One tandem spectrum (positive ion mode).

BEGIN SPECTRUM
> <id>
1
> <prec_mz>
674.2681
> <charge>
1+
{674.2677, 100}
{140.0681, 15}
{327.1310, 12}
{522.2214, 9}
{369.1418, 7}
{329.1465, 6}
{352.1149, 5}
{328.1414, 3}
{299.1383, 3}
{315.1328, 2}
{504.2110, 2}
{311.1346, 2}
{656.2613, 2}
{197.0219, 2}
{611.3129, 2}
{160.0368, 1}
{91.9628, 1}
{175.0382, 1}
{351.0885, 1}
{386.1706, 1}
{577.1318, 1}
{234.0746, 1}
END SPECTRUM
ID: Formula C38H33F2N7O3 ([M+H]+), rings plus double bonds: 25. No structure assigned. Retention time: 1.5 min.
Fragment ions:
311.1346 C19H17F2N2+
328.1414 C16H18N5O3+
386.1706 C26H22F2N+
656.2613 C38H32F2N7O2+ (H2O lost)
674.2677 precursor

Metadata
Sample origin: Solanum tuberosum
Mass spectrometer: Orbitrap
Sample: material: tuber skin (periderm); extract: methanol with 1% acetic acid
